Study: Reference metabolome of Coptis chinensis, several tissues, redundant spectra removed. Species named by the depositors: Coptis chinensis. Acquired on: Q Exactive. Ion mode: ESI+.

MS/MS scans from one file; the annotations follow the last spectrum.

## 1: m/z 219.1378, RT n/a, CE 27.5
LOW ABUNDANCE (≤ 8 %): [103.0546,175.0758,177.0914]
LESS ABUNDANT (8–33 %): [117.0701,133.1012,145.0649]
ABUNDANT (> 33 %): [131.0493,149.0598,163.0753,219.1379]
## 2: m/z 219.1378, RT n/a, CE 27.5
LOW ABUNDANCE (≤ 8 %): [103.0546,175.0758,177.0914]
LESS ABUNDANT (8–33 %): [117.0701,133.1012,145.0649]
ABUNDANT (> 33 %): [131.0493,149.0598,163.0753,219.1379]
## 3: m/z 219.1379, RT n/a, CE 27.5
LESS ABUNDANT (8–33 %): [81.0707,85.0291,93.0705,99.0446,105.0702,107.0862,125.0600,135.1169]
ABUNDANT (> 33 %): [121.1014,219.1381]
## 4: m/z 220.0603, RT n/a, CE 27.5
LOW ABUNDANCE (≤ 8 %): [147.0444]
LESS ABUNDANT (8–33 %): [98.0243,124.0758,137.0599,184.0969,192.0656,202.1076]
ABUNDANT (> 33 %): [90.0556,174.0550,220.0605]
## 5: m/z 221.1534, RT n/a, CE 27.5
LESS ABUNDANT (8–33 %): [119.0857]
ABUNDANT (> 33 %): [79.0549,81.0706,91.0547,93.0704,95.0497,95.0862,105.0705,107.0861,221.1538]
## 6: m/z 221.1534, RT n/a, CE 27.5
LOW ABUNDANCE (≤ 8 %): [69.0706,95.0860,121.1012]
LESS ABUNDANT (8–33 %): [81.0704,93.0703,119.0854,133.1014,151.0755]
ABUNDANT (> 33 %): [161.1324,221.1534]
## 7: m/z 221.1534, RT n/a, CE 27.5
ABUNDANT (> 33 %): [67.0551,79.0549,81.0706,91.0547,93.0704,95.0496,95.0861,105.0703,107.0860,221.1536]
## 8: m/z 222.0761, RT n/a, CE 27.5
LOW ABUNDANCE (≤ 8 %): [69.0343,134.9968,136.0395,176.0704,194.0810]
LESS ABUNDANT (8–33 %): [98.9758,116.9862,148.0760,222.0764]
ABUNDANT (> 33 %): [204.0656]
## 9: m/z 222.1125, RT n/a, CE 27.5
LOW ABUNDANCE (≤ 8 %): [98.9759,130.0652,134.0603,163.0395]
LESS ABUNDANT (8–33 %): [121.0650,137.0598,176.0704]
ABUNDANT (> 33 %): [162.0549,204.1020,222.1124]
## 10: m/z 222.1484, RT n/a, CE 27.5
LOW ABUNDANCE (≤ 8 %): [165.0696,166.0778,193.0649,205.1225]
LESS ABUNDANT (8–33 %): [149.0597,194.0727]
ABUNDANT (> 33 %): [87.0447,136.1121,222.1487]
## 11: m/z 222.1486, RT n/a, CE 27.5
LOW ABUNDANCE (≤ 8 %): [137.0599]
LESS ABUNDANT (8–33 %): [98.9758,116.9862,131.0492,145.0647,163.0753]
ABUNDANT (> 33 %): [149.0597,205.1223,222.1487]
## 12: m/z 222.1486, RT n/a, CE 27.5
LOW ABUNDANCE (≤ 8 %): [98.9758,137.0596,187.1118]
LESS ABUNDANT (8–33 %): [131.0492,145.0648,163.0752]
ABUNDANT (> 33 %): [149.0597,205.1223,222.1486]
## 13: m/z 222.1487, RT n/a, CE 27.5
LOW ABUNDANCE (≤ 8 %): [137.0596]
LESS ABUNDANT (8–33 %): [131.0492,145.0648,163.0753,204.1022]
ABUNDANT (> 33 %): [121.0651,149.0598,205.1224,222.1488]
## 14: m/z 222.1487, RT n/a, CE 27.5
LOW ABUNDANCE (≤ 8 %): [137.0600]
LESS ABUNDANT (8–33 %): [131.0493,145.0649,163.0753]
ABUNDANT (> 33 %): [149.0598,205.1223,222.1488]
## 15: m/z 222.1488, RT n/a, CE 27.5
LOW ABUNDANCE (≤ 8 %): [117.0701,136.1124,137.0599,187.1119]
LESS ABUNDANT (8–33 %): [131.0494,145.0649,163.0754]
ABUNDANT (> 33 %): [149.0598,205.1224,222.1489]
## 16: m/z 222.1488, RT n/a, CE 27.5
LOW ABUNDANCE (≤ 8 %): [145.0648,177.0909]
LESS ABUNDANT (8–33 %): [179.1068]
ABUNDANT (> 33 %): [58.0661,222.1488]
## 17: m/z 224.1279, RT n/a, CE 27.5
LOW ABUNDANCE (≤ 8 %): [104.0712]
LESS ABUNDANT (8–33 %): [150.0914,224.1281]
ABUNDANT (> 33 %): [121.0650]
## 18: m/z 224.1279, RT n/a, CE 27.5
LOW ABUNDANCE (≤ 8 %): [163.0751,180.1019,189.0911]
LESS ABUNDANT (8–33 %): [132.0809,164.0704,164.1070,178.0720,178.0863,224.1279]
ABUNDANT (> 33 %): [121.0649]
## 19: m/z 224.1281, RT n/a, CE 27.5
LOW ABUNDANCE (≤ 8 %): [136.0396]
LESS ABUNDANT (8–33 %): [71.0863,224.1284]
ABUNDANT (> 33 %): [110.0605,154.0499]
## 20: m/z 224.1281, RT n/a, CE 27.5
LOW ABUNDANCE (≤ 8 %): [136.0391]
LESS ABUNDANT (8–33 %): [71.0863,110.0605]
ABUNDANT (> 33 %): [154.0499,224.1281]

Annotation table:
1 (219.1378): Ion formula C14H19O2+; adduct and structure open. Confidence 0.99.
Fragment ions: 103.0546 = C8H7+ loss of C6H12O2 | 117.0701 = C9H9+ loss of C5H10O2 | 131.0493 = C9H7O+ loss of C5H12O | 133.1012 = C10H13+ loss of C4H6O2 | 145.0649 = C10H9O+ loss of C4H10O | 149.0598 = C9H9O2+ loss of C5H10 | 163.0753 = C10H11O2+ loss of C4H8 | 175.0758 = C11H11O2+ loss of C3H8 | 177.0914 = C11H13O2+ loss of C3H6 | 219.1379 = C14H19O2+ precursor
2 (219.1378): Ion formula C14H19O2+; adduct and structure open. Confidence 0.99.
Fragment ions: 103.0546 = C8H7+ loss of C6H12O2 | 117.0701 = C9H9+ loss of C5H10O2 | 131.0493 = C9H7O+ loss of C5H12O | 133.1012 = C10H13+ loss of C4H6O2 | 145.0649 = C10H9O+ loss of C4H10O | 149.0598 = C9H9O2+ loss of C5H10 | 163.0753 = C10H11O2+ loss of C4H8 | 175.0758 = C11H11O2+ loss of C3H8 | 177.0914 = C11H13O2+ loss of C3H6 | 219.1379 = C14H19O2+ precursor
3 (219.1379): Ion formula C14H19O2+; adduct and structure open.
Fragment ions: 81.0707 = C6H9+ loss of C8H10O2 | 85.0291 = C4H5O2+ loss of C10H14 | 93.0705 = C7H9+ loss of C7H10O2 | 99.0446 = C5H7O2+ loss of C9H12 | 105.0702 = C8H9+ loss of C6H10O2 | 107.0862 = C8H11+ loss of C6H8O2 | 121.1014 = C9H13+ loss of C5H6O2 | 125.0600 = C7H9O2+ loss of C7H10 | 135.1169 = C10H15+ loss of C4H4O2 | 219.1381 = C14H19O2+ precursor
4 (220.0603): C11H10NO4+; most likely C11H9NO4 as [M+H]+. No structure assigned.
Fragment ions: 98.0243 = C4H4NO2+ loss of C7H6O2 | 137.0599 = C8H9O2+ loss of C3HNO2 | 147.0444 = C9H7O2+ loss of C2H3NO2 | 174.0550 = C10H8NO2+ loss of CH2O2 | 192.0656 = C10H10NO3+ loss of CO | 220.0605 = C11H10NO4+ precursor
5 (221.1534): Ion formula C14H21O2+; adduct and structure open.
Fragment ions: 79.0549 = C6H7+ loss of C8H14O2 | 81.0706 = C6H9+ loss of C8H12O2 | 91.0547 = C7H7+ loss of C7H14O2 | 93.0704 = C7H9+ loss of C7H12O2 | 95.0497 = C6H7O+ loss of C8H14O | 95.0862 = C7H11+ loss of C7H10O2 | 105.0705 = C8H9+ loss of C6H12O2 | 107.0861 = C8H11+ loss of C6H10O2 | 119.0857 = C9H11+ loss of C5H10O2 | 221.1538 = C14H21O2+ precursor
6 (221.1534): Ion formula C14H21O2+; adduct and structure open. Confidence 0.99.
Fragment ions: 69.0706 = C5H9+ loss of C9H12O2 | 81.0704 = C6H9+ loss of C8H12O2 | 93.0703 = C7H9+ loss of C7H12O2 | 95.0860 = C7H11+ loss of C7H10O2 | 119.0854 = C9H11+ loss of C5H10O2 | 121.1012 = C9H13+ loss of C5H8O2 | 133.1014 = C10H13+ loss of C4H8O2 | 151.0755 = C9H11O2+ loss of C5H10 | 161.1324 = C12H17+ loss of C2H4O2 | 221.1534 = C14H21O2+ precursor
7 (221.1534): Ion formula C14H21O2+; adduct and structure open. Confidence 1.00.
Fragment ions: 67.0551 = C5H7+ loss of C9H14O2 | 79.0549 = C6H7+ loss of C8H14O2 | 81.0706 = C6H9+ loss of C8H12O2 | 91.0547 = C7H7+ loss of C7H14O2 | 93.0704 = C7H9+ loss of C7H12O2 | 95.0496 = C6H7O+ loss of C8H14O | 95.0861 = C7H11+ loss of C7H10O2 | 105.0703 = C8H9+ loss of C6H12O2 | 107.0860 = C8H11+ loss of C6H10O2 | 221.1536 = C14H21O2+ precursor
8 (222.0761): C11H12NO4+; most likely C11H11NO4 as [M+H]+. No structure assigned. Confidence 0.91.
Structure candidates for C11H11NO4 [M+H]+, most likely first: 2-hydroxy-5-(2-methylprop-2-enoylamino)benzoic acid, C=C(C)C(=O)Nc1ccc(O)c(C(=O)O)c1, p=0.15 | O=C1CCCNc2cc(C(=O)O)ccc2O1, p=0.05 | 5-[[(E)-but-2-enoyl]amino]-2-hydroxybenzoic acid, CC=CC(=O)Nc1ccc(O)c(C(=O)O)c1, p=0.04 | something else, p=0.76
Fragment ions: 69.0343 = C4H5O+ loss of C7H7NO3 | 136.0395 = C7H6NO2+ loss of C4H6O2 | 148.0760 = C9H10NO+ loss of C2H2O3 | 176.0704 = C10H10NO2+ loss of CH2O2 | 194.0810 = C10H12NO3+ loss of CO | 204.0656 = C11H10NO3+ loss of H2O | 222.0764 = C11H12NO4+ precursor
9 (222.1125): C12H16NO3+; most likely C12H15NO3 as [M+H]+. No structure assigned.
Fragment ions: 121.0650 = C8H9O+ loss of C4H7NO2 | 130.0652 = C9H8N+ loss of C3H8O3 | 134.0603 = C8H8NO+ loss of C4H8O2 | 137.0598 = C8H9O2+ loss of C4H7NO | 162.0549 = C9H8NO2+ loss of C3H8O | 163.0395 = C9H7O3+ loss of C3H9N | 176.0704 = C10H10NO2+ loss of C2H6O | 204.1020 = C12H14NO2+ loss of H2O | 222.1124 = C12H16NO3+ precursor
10 (222.1484): Ion formula C13H20NO2+; adduct and structure open. Confidence 0.99.
Fragment ions: 87.0447 = C4H7O2+ loss of C9H13N | 136.1121 = C9H14N+ loss of C4H6O2 | 149.0597 = C9H9O2+ loss of C4H11N | 205.1225 = C13H17O2+ loss of NH3 | 222.1487 = C13H20NO2+ precursor
11 (222.1486): Ion formula C13H20NO2+; adduct and structure open. Confidence 1.00.
Fragment ions: 137.0599 = C8H9O2+ loss of C5H11N | 145.0647 = C10H9O+ loss of C3H11NO | 149.0597 = C9H9O2+ loss of C4H11N | 163.0753 = C10H11O2+ loss of C3H9N | 205.1223 = C13H17O2+ loss of NH3 | 222.1487 = C13H20NO2+ precursor
12 (222.1486): Ion formula C13H20NO2+; adduct and structure open.
Fragment ions: 137.0596 = C8H9O2+ loss of C5H11N | 145.0648 = C10H9O+ loss of C3H11NO | 149.0597 = C9H9O2+ loss of C4H11N | 163.0752 = C10H11O2+ loss of C3H9N | 187.1118 = C13H15O+ loss of H2O + NH3 | 205.1223 = C13H17O2+ loss of NH3 | 222.1486 = C13H20NO2+ precursor
13 (222.1487): Ion formula C13H20NO2+; adduct and structure open. Confidence 1.00.
Fragment ions: 121.0651 = C8H9O+ loss of C5H11NO | 137.0596 = C8H9O2+ loss of C5H11N | 145.0648 = C10H9O+ loss of C3H11NO | 149.0598 = C9H9O2+ loss of C4H11N | 163.0753 = C10H11O2+ loss of C3H9N | 205.1224 = C13H17O2+ loss of NH3 | 222.1488 = C13H20NO2+ precursor
14 (222.1487): Ion formula C13H20NO2+; adduct and structure open.
Fragment ions: 137.0600 = C8H9O2+ loss of C5H11N | 145.0649 = C10H9O+ loss of C3H11NO | 149.0598 = C9H9O2+ loss of C4H11N | 163.0753 = C10H11O2+ loss of C3H9N | 205.1223 = C13H17O2+ loss of NH3 | 222.1488 = C13H20NO2+ precursor
15 (222.1488): Ion formula C13H20NO2+; adduct and structure open. Confidence 1.00.
Fragment ions: 117.0701 = C9H9+ loss of C4H11NO2 | 136.1124 = C9H14N+ loss of C4H6O2 | 137.0599 = C8H9O2+ loss of C5H11N | 145.0649 = C10H9O+ loss of C3H11NO | 149.0598 = C9H9O2+ loss of C4H11N | 163.0754 = C10H11O2+ loss of C3H9N | 187.1119 = C13H15O+ loss of H2O + NH3 | 205.1224 = C13H17O2+ loss of NH3 | 222.1489 = C13H20NO2+ precursor
16 (222.1488): Not annotated.
17 (224.1279): Ion formula C12H18NO3+; adduct and structure open.
Fragment ions: 104.0712 = C4H10NO2+ loss of C8H8O | 121.0650 = C8H9O+ loss of C4H9NO2 | 150.0914 = C9H12NO+ loss of C3H6O2 | 224.1281 = C12H18NO3+ precursor
18 (224.1279): Ion formula C12H18NO3+; adduct and structure open. Likely class: Phenols.
Fragment ions: 121.0649 = C8H9O+ loss of C4H9NO2 | 132.0809 = C9H10N+ loss of C3H8O3 | 163.0751 = C10H11O2+ loss of C2H7NO | 164.0704 = C9H10NO2+ loss of C3H8O | 164.1070 = C10H14NO+ loss of C2H4O2 | 178.0863 = C10H12NO2+ loss of C2H6O | 180.1019 = C10H14NO2+ loss of C2H4O | 189.0911 = C12H13O2+ loss of H2O + NH3 | 224.1279 = C12H18NO3+ precursor
19 (224.1281): Ion formula C12H18NO3+; adduct and structure open. Likely class: Benzene and substituted derivatives.
Fragment ions: 71.0863 = C5H11+ loss of C7H7NO3 | 110.0605 = C6H8NO+ loss of C6H10O2 | 136.0396 = C7H6NO2+ loss of C5H12O | 154.0499 = C7H8NO3+ loss of C5H10 | 224.1284 = C12H18NO3+ precursor
20 (224.1281): Ion formula C12H18NO3+; adduct and structure open. Likely class: Benzene and substituted derivatives. Confidence 1.00.
Fragment ions: 71.0863 = C5H11+ loss of C7H7NO3 | 110.0605 = C6H8NO+ loss of C6H10O2 | 136.0391 = C7H6NO2+ loss of C5H12O | 154.0499 = C7H8NO3+ loss of C5H10 | 224.1281 = C12H18NO3+ precursor
